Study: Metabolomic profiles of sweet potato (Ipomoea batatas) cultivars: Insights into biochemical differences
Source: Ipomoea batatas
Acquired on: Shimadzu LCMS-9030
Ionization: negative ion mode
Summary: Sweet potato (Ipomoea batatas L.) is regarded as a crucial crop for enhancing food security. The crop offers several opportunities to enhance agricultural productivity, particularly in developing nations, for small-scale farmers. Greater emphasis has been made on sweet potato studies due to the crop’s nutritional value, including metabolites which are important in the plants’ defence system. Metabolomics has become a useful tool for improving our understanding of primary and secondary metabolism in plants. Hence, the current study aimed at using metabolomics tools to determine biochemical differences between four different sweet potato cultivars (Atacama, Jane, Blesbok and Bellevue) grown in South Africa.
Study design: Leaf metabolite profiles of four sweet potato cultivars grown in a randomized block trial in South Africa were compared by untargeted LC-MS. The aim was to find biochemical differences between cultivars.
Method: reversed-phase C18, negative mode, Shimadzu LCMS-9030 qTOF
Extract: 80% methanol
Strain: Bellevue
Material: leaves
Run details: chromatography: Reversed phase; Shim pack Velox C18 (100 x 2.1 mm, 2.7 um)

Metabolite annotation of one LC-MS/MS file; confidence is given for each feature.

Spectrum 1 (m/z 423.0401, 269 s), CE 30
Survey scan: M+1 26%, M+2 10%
* (285.0397, 3)
* (298.0098, 3)
* (313.0348, 77) (C16H9O7-)
* (328.0594, 100) (C17H12O7-•)
* (343.0825, 30) (C18H15O7-)
Interpretation: Composition C18H15O10S-; not identified further. Class: Flavonoids.

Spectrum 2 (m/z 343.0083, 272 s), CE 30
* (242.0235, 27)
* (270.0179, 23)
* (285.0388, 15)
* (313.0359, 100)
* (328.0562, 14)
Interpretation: No annotation.

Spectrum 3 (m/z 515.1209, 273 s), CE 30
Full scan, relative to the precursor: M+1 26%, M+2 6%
* (135.0449, 23) (C8H7O2-)
* (155.0345, 6) (C7H7O4-)
* (161.0238, 10) (C9H5O3-)
* (173.0450, 89) (C7H9O5-)
* (179.0349, 81) (C9H7O4-)
* (191.0559, 100) (C7H11O6-)
* (335.0764, 8) (C16H15O8-)
* (353.0891, 33)
Interpretation: [M-H]-, C25H24O12, c1cc(C=CC(=O)OC2C(O)CC(O)(C(=O)O)CC2OC(=O)C=Cc2ccc(O)c(O)c2)cc(O)c1O, 3,4-di-O-caffeoylquinic acid [level 2] The isomer Isochlorogenic acid A (O=C(C=Cc1ccc(O)c(O)c1)OC1CC(O)(C(=O)O)CC(OC(=O)C=Cc2ccc(O)c(O)c2)C1O) fits about as well. Compound class: Organooxygen compounds.

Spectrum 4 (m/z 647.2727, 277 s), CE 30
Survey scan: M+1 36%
* (161.0242, 53) (C9H5O3-)
* (179.0345, 9) (C9H7O4-)
* (561.2732, 6)
* (603.2825, 100) (C32H43O11-)
* (603.4224, 3)
Interpretation: Ion C33H43O13-, likely [M-H]- of C33H44O13; structure open.

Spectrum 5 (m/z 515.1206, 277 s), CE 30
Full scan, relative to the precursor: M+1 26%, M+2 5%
* (135.0454, 20) (C8H7O2-)
* (137.0226, 3)
* (155.0351, 6) (C7H7O4-)
* (161.0243, 11) (C9H5O3-)
* (173.0455, 83) (C7H9O5-)
* (179.0351, 100) (C9H7O4-)
* (191.0559, 89) (C7H11O6-)
* (335.0773, 11) (C16H15O8-)
* (353.0877, 33) (C16H17O9-)
Interpretation: [M-H]- of C25H24O12: Isochlorogenic acid A, O=C(C=Cc1ccc(O)c(O)c1)OC1CC(O)(C(=O)O)CC(OC(=O)C=Cc2ccc(O)c(O)c2)C1O, or an isomer much like it. Class: Organooxygen compounds.
Structure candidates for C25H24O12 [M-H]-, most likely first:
  30% 3,4-di-O-caffeoylquinic acid, O=C(C=Cc1ccc(O)c(O)c1)OC1CC(O)(C(=O)O)CC(O)C1OC(=O)C=Cc1ccc(O)c(O)c1
  5% Isochlorogenic acid A, O=C(C=Cc1ccc(O)c(O)c1)OC1CC(O)(C(=O)O)CC(OC(=O)C=Cc2ccc(O)c(O)c2)C1O
  65% something else

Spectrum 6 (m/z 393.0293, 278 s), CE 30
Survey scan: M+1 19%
* (255.0303, 9)
* (283.0248, 78)
* (298.0487, 100) (C16H10O6-•)
* (313.0717, 35) (C17H13O6-)
Interpretation: Ion C17H13O9S-, likely [M-H]- of C17H14O9S; structure open.

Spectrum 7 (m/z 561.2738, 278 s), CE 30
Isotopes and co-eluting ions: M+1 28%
* (135.0444, 9) (C8H7O2-)
* (161.0238, 100) (C9H5O3-)
* (179.0363, 7)
* (561.2719, 53) (precursor)
Interpretation: Ion C30H41O10-, likely [M-H]- of C30H42O10; structure open. Class: Prenol lipids.

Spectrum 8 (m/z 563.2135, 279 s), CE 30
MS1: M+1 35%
* (133.0312, 7)
* (134.0360, 6)
* (135.0456, 6) (C8H7O2-)
* (161.0239, 100) (C9H5O3-)
* (179.0344, 17) (C9H7O4-)
* (477.2121, 5) (C25H33O9-)
* (519.1368, 4)
* (519.2245, 56) (C27H35O10-)
Interpretation: Ion C28H35O12-, likely [M-H]- of C28H36O12; structure open.

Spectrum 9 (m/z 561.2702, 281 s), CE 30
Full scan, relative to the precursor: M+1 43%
* (133.0280, 6)
* (161.0242, 100) (C9H5O3-)
* (179.0350, 13) (C9H7O4-)
* (561.2714, 59) (precursor)
Interpretation: Ion C30H41O10-, likely [M-H]- of C30H42O10; structure open. Class: Prenol lipids.

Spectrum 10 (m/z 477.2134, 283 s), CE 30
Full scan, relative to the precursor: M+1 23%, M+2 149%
* (133.0301, 10) (C8H5O2-)
* (135.0445, 13) (C8H7O2-)
* (161.0243, 100) (C9H5O3-)
* (179.0339, 7) (C9H7O4-)
* (477.2130, 25) (precursor)
Interpretation: Ion C25H33O9-, likely [M-H]- of C25H34O9; structure open.

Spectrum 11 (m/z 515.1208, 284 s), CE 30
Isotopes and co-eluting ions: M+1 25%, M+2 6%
* (135.0447, 29) (C8H7O2-)
* (137.0240, 5) (C7H5O3-)
* (155.0339, 6) (C7H7O4-)
* (161.0248, 8) (C9H5O3-)
* (173.0455, 85) (C7H9O5-)
* (179.0349, 100) (C9H7O4- caffeate)
* (191.0562, 93) (C7H11O6- quinate)
* (203.0341, 4) (C11H7O4-)
* (335.0766, 10) (C16H15O8-)
* (353.0881, 35) (C16H17O9-)
Interpretation: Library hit: 3,4-di-O-caffeoylquinic acid; C25H24O12; [M-H]-; O=C(C=Cc1ccc(O)c(O)c1)OC1CC(O)(C(=O)O)CC(O)C1OC(=O)C=Cc1ccc(O)c(O)c1. Isomers are not excluded. Class: Organic oxygen compounds / Organooxygen compounds.

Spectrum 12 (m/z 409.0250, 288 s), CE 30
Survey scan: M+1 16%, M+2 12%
* (271.0224, 10)
* (299.0193, 41)
* (314.0439, 100) (C16H10O7-•)
* (329.0656, 8) (C17H13O7-)
Interpretation: Ion C17H13O10S-, likely [M-H]- of C17H14O10S; structure open. Class: Flavonoids.
